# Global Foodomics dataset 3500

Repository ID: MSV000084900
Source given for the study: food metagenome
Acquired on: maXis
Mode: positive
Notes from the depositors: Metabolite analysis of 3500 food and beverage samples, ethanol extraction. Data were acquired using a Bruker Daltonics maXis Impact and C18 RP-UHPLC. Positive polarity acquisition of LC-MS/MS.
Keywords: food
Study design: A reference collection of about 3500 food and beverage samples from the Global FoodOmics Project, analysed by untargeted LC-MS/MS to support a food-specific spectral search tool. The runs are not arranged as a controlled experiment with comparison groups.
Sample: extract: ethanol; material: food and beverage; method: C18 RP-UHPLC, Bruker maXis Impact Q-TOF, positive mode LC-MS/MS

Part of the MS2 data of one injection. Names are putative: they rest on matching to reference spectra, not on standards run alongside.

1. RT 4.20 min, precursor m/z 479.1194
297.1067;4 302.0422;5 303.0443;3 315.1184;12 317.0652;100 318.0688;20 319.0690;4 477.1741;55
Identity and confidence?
Composition C22H23O12+; not identified further. Class: Flavonoids.
Peaks: 317.0652: C16H13O7+ (loss of C6H10O5)

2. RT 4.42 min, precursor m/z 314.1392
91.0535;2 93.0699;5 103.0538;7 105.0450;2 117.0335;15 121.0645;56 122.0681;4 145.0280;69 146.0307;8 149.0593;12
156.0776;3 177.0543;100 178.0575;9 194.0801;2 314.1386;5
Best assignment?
[M+H]+ of feruloyltyramine (C18H19NO4); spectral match. COc1cc(C=CC(=O)NCCc2ccc(O)cc2)ccc1O.
Peaks: 91.0535: C7H7+ benzyl/tropylium | 93.0699: C7H9+ | 103.0538: C8H7+ | 117.0335: C8H5O+ (loss of C10H15NO3) | 121.0645: C8H9O+ from *CCc1ccc(O)cc1 | 145.0280: C9H5O2+ (loss of C9H15NO2) | 149.0593: C9H9O2+ from *C=Cc1ccc(O)c(OC)c1 | 177.0543: C10H9O3+ feruloyl acylium | 194.0801: C10H12NO3+ from *NC(=O)C=Cc1ccc(O)c(OC)c1 | 314.1386: C18H20NO4+ (precursor)

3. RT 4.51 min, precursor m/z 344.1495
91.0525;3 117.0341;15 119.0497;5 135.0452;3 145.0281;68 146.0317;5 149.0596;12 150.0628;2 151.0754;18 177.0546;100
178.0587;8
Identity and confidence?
[M+H]+, C19H21NO5, COc1cc(C=CC(O)=NCCc2ccc(O)c(OC)c2)ccc1O, n-feruloyl-3-methoxytyramine [level 2].
Peaks: 117.0341: C8H5O+ | 119.0497: C8H7O+ | 145.0281: C9H5O2+ (loss of C10H17NO3) | 149.0596: C9H9O2+ (loss of C10H13NO3) | 151.0754: C9H11O2+ (loss of C10H11NO3) | 177.0546: C10H9O3+ (loss of C9H13NO2)

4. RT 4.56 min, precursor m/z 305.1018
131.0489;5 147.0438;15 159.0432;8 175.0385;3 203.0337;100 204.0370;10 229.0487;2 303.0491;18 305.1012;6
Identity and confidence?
Putatively Oxypeucedanin (C16H16O6, [M+H]+): CC(C)(O)C(O)COc1c2ccoc2cc2oc(=O)ccc12.
Peaks: 131.0489: C9H7O+ (loss of C7H10O5) | 147.0438: C9H7O2+ (loss of C7H10O4) | 159.0432: C10H7O2+ (loss of C6H10O4) | 175.0385: C10H7O3+ (loss of C6H10O3) | 203.0337: C11H7O4+ from *Oc1c2ccoc2cc2oc(=O)ccc12 | 305.1012: C16H17O6+ (precursor)

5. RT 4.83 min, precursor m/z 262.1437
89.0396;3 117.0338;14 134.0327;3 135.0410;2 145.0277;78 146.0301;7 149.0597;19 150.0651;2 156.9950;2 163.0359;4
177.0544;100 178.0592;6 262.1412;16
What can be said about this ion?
Composition C15H20NO3+; not identified further. Class: Cinnamic acids and derivatives.
Peaks: 117.0338: C8H5O+ (loss of C7H15NO2) | 145.0277: C9H5O2+ (loss of C6H15NO) | 149.0597: C9H9O2+ (loss of C6H11NO) | 177.0544: C10H9O3+ (loss of C5H11N) | 262.1412: C15H20NO3+ (precursor)

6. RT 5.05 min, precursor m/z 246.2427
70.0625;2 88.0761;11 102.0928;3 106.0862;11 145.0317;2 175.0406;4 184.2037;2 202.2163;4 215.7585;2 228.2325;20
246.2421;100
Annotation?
Composition C14H32NO2+; not identified further.
Peaks: 202.2163: C12H28NO+ (loss of C2H4O) | 228.2325: C14H30NO+ (loss of H2O) | 246.2421: C14H32NO2+ (precursor)

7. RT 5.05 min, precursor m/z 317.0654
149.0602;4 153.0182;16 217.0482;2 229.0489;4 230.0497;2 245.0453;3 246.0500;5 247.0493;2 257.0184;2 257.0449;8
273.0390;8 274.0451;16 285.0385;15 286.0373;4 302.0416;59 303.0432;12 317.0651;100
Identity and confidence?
Composition C16H13O7+; not identified further. Class: Flavonoids.
Peaks: 149.0602: C9H9O2+ (loss of C7H4O5) | 153.0182: C7H5O4+ (loss of C9H8O3) | 229.0489: C13H9O4+ (loss of C3H4O3) | 257.0449: C14H9O5+ (loss of C2H4O2) | 273.0390: C14H9O6+ (loss of C2H4O) | 285.0385: C15H9O6+ (loss of CH4O) | 302.0416: C15H10O7+• | 317.0651: C16H13O7+ (precursor)

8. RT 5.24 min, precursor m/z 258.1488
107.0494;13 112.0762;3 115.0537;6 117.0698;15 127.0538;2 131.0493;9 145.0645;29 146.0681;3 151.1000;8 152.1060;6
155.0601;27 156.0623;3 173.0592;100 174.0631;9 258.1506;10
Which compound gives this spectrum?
Composition C16H20NO2+; not identified further.
Peaks: 107.0494: C7H7O+ (loss of C9H13NO) | 115.0537: C9H7+ (loss of C7H13NO2) | 117.0698: C9H9+ (loss of C7H11NO2) | 131.0493: C9H7O+ (loss of C7H13NO) | 145.0645: C10H9O+ (loss of C6H11NO) | 152.1060: C9H14NO+ (loss of C7H6O) | 173.0592: C11H9O2+ (loss of C5H11N) | 258.1506: C16H20NO2+ (precursor)

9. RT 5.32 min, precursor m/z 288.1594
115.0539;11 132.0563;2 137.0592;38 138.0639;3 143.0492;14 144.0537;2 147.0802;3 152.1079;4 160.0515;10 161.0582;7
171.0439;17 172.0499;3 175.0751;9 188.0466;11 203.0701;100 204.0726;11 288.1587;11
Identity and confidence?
Composition C17H22NO3+; not identified further.
Peaks: 115.0539: C9H7+ (loss of C8H15NO3) | 137.0592: C8H9O2+ (loss of C9H13NO) | 143.0492: C10H7O+ (loss of C7H15NO2) | 160.0515: C10H8O2+• | 171.0439: C11H7O2+ (loss of C6H15NO) | 175.0751: C11H11O2+ (loss of C6H11NO) | 188.0466: C11H8O3+• | 203.0701: C12H11O3+ (loss of C5H11N) | 288.1587: C17H22NO3+ (precursor)

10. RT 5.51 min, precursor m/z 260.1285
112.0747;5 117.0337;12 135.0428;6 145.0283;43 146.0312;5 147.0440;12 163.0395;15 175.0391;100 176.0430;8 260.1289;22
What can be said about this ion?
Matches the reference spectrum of Ilepcimide. Formula C15H17NO3, ion [M+H]+, structure O=C(C=Cc1ccc2c(c1)OCO2)N1CCCCC1.
Peaks: 112.0747: C6H10NO+ from *C(=O)N1CCCCC1 | 117.0337: C8H5O+ (loss of C7H13NO2) | 145.0283: C9H5O2+ (loss of C6H13NO) | 147.0440: C9H7O2+ coumaroyl acylium | 163.0395: C9H7O3+ caffeoyl acylium | 175.0391: C10H7O3+ from *C(=O)C=Cc1ccc2c(c1)OCO2 | 260.1289: C15H18NO3+ (precursor)

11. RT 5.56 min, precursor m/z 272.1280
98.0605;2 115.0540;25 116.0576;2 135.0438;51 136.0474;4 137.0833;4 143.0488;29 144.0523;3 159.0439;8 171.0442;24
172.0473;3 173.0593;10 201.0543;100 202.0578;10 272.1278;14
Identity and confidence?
Neutral formula C16H17NO3 ([M+H]+); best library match Piperyline, SMILES O=C(C=CC=Cc1ccc2c(c1)OCO2)N1CCCC1.
Peaks: 98.0605: C5H8NO+ from *C(=O)N1CCCC1 | 115.0540: C9H7+ (loss of C7H11NO3) | 135.0438: C8H7O2+ (loss of C8H11NO) | 143.0488: C10H7O+ (loss of C6H11NO2) | 159.0439: C10H7O2+ (loss of C6H11NO) | 171.0442: C11H7O2+ (loss of C5H11NO) | 173.0593: C11H9O2+ from *C=CC=Cc1ccc2c(c1)OCO2 | 201.0543: C12H9O3+ from *C(=O)C=CC=Cc1ccc2c(c1)OCO2 | 272.1278: C16H18NO3+ (precursor)

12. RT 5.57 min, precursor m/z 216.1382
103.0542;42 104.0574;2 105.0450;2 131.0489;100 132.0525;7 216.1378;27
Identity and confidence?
Composition C14H18NO+; not identified further. Class: Cinnamic acids and derivatives.
Peaks: 103.0542: C8H7+ (loss of C6H11NO) | 131.0489: C9H7O+ (loss of C5H11N) | 216.1378: C14H18NO+ (precursor)

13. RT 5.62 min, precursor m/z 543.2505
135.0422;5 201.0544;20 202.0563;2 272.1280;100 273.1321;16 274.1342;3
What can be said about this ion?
Composition C32H35N2O6+; not identified further. Class: Benzodioxoles.
Peaks: 201.0544: C12H9O3+ | 272.1280: C16H18NO3+

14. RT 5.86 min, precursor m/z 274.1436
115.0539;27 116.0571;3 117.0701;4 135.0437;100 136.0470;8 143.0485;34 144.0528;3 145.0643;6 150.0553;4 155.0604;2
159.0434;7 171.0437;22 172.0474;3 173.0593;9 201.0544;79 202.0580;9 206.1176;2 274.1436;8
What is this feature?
Level 2: Piperlonguminine | C16H19NO3 | [M+H]+ | CC(C)CNC(=O)C=CC=Cc1ccc2c(c1)OCO2.
Peaks: 115.0539: C9H7+ (loss of C7H13NO3) | 117.0701: C9H9+ (loss of C7H11NO3) | 135.0437: C8H7O2+ (loss of C8H13NO) | 143.0485: C10H7O+ (loss of C6H13NO2) | 145.0643: C10H9O+ (loss of C6H11NO2) | 150.0553: C8H8NO2+ (loss of C8H12O) | 159.0434: C10H7O2+ (loss of C6H13NO) | 171.0437: C11H7O2+ (loss of C5H13NO) | 173.0593: C11H9O2+ from *C=CC=Cc1ccc2c(c1)OCO2 | 201.0544: C12H9O3+ from *C(=O)C=CC=Cc1ccc2c(c1)OCO2 | 206.1176: C12H16NO2+ (loss of C4H4O) | 274.1436: C16H20NO3+ (precursor)

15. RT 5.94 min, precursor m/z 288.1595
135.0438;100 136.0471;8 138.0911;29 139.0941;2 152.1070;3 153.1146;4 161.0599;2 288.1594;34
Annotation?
[M+H]+, C17H21NO3, O=C(C=CCCc1ccc2c(c1)OCO2)N1CCCCC1, Piperanine [level 2].
Peaks: 135.0438: C8H7O2+ methylenedioxybenzyl or methoxybenzoyl | 138.0911: C8H12NO+ from *C=CC(=O)N1CCCCC1 | 152.1070: C9H14NO+ from *CC=CC(=O)N1CCCCC1 | 161.0599: C10H9O2+ (loss of C7H13NO) | 288.1594: C17H22NO3+ (precursor)

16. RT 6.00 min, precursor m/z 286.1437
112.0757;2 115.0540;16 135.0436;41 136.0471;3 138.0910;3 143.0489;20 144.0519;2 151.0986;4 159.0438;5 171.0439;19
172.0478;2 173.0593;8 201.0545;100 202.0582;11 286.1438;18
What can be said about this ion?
Putatively Piperine (C17H19NO3, [M+H]+): O=C(C=CC=Cc1ccc2c(c1)OCO2)N1CCCCC1.
Peaks: 112.0757: C6H10NO+ from *C(=O)N1CCCCC1 | 115.0540: C9H7+ (loss of C8H13NO3) | 135.0436: C8H7O2+ (loss of C9H13NO) | 143.0489: C10H7O+ (loss of C7H13NO2) | 159.0438: C10H7O2+ (loss of C7H13NO) | 171.0439: C11H7O2+ (loss of C6H13NO) | 173.0593: C11H9O2+ from *C=CC=Cc1ccc2c(c1)OCO2 | 201.0545: C12H9O3+ from *C(=O)C=CC=Cc1ccc2c(c1)OCO2 | 286.1438: C17H20NO3+ (precursor)

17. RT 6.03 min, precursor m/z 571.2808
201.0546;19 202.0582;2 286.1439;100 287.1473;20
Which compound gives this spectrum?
Composition C34H39N2O6+; not identified further.
Peaks: 201.0546: C12H9O3+ | 286.1439: C17H20NO3+

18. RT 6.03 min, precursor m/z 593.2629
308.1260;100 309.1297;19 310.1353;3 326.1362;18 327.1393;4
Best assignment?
Composition C34H38N2NaO6+; not identified further.
Peaks: 308.1260: C17H19NNaO3+ | 326.1362: C17H21NNaO4+

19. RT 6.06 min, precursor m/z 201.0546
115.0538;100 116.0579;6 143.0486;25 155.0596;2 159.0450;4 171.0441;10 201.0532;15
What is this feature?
Composition C12H9O3+; not identified further. Class: Benzodioxoles.
Peaks: 115.0538: C9H7+ (loss of C3H2O3) | 143.0486: C10H7O+ (loss of C2H2O2) | 171.0441: C11H7O2+ (loss of CH2O) | 201.0532: C12H9O3+ (precursor)

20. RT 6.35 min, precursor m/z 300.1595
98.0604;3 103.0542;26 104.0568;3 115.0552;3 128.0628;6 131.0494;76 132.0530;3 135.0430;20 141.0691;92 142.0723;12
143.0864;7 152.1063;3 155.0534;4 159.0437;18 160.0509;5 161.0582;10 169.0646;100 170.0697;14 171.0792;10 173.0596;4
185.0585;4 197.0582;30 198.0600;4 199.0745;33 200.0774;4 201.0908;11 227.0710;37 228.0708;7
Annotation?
Composition C18H22NO3+; not identified further. Class: Benzodioxoles.
Peaks: 103.0542: C8H7+ (loss of C10H15NO3) | 131.0494: C9H7O+ (loss of C9H15NO2) | 135.0430: C8H7O2+ (loss of C10H15NO) | 141.0691: C11H9+ (loss of C7H13NO3) | 159.0437: C10H7O2+ (loss of C8H15NO) | 169.0646: C12H9O+ (loss of C6H13NO2) | 171.0792: C12H11O+ (loss of C6H11NO2) | 185.0585: C12H9O2+ (loss of C6H13NO) | 199.0745: C13H11O2+ (loss of C5H11NO) | 201.0908: C13H13O2+ (loss of C5H9NO)

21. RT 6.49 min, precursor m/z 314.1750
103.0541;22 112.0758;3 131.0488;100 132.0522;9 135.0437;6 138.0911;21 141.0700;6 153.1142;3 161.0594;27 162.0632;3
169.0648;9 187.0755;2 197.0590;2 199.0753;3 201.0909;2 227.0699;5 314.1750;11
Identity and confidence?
Composition C19H24NO3+; not identified further.
Peaks: 103.0541: C8H7+ | 131.0488: C9H7O+ (loss of C10H17NO2) | 135.0437: C8H7O2+ (loss of C11H17NO) | 138.0911: C8H12NO+ (loss of C11H12O2) | 141.0700: C11H9+ (loss of C8H15NO3) | 161.0594: C10H9O2+ (loss of C9H15NO) | 169.0648: C12H9O+ (loss of C7H15NO2) | 227.0699: C14H11O3+ (loss of C5H13N) | 314.1750: C19H24NO3+ (precursor)

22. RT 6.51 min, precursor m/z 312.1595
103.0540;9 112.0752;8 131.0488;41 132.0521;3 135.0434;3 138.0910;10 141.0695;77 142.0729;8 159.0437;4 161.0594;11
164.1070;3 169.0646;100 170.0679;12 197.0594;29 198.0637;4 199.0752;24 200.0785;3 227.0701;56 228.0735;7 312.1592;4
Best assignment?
Composition C19H22NO3+; not identified further.
Peaks: 103.0540: C8H7+ | 112.0752: C6H10NO+ | 131.0488: C9H7O+ (loss of C10H15NO2) | 138.0910: C8H12NO+ (loss of C11H10O2) | 141.0695: C11H9+ (loss of C8H13NO3) | 161.0594: C10H9O2+ (loss of C9H13NO) | 169.0646: C12H9O+ (loss of C7H13NO2) | 197.0594: C13H9O2+ (loss of C6H13NO) | 199.0752: C13H11O2+ (loss of C6H11NO) | 227.0701: C14H11O3+ (loss of C5H11N) | 312.1592: C19H22NO3+ (precursor)
